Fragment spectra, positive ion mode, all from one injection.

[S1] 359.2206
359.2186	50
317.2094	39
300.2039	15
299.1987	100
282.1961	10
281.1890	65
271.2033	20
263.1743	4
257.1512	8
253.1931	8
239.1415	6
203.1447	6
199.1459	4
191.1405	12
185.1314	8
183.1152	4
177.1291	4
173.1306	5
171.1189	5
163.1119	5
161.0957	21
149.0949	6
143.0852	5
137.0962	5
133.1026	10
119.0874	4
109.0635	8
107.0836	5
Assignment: Ion formula C22H31O4+; adduct and structure open. Likely class: Prenol lipids. Confidence 0.99. It comes off at 4.5 min.

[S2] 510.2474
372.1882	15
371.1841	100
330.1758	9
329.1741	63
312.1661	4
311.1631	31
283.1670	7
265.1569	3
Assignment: Assigned ions: 371.1841 C22H27O5+, 311.1631 C20H23O3+, 283.1670 C19H23O2+. Ion formula C29H36NO7+; adduct and structure open. Confidence 0.97. It comes off at 4.5 min.

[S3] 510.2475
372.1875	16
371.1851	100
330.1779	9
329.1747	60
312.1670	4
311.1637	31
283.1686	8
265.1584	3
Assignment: Ion formula C29H36NO7+; adduct and structure open. Confidence 0.97. It comes off at 4.7 min.

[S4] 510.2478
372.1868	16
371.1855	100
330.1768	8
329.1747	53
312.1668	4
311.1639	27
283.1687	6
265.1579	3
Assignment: Ion formula C29H36NO7+; adduct and structure open. Confidence 0.97. It comes off at 4.7 min.

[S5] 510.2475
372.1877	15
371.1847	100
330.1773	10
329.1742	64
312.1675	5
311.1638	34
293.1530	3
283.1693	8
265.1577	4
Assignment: Ion formula C29H36NO7+; adduct and structure open. Confidence 0.97. It comes off at 4.6 min.

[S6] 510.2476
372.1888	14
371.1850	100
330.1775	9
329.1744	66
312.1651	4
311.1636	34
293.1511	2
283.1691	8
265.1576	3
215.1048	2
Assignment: Ion formula C29H36NO7+; adduct and structure open. Confidence 0.97. It comes off at 4.6 min.

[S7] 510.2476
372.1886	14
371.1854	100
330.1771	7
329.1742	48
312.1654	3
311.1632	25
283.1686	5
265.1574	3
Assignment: Ion formula C29H36NO7+; adduct and structure open. Confidence 0.97. It comes off at 4.7 min.

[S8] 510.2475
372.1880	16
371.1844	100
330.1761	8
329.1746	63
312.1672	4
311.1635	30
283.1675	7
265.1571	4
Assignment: Ion formula C29H36NO7+; adduct and structure open. Confidence 0.97. It comes off at 4.6 min.

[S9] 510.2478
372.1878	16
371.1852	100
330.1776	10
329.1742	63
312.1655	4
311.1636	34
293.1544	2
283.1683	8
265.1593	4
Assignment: Ion formula C29H36NO7+; adduct and structure open. Confidence 0.97. It comes off at 4.7 min.

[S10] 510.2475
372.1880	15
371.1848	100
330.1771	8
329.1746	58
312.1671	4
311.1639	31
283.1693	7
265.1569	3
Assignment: Ion formula C29H36NO7+; adduct and structure open. Confidence 0.97. It comes off at 4.6 min.

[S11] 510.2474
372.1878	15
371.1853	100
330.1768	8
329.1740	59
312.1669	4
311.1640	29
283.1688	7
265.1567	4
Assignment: Ion formula C29H36NO7+; adduct and structure open. Confidence 0.97. It comes off at 4.7 min.

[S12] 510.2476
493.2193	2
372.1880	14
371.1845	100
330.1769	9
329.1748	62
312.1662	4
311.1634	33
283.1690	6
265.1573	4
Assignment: Ion formula C29H36NO7+; adduct and structure open. Confidence 0.97. It comes off at 4.6 min.

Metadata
Organism: Euphorbia lagascae
Mass spectrometer: maXis
Sample: method: LC-MS/MS reverse phase C18, ESI positive, qTOF maXis II; extract: ethyl acetate then acetonitrile; setting: botanical garden greenhouse; material: whole plant, pooled specimens
Project: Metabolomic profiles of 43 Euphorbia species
Tags: Euphorbia, LC-MS
Accession: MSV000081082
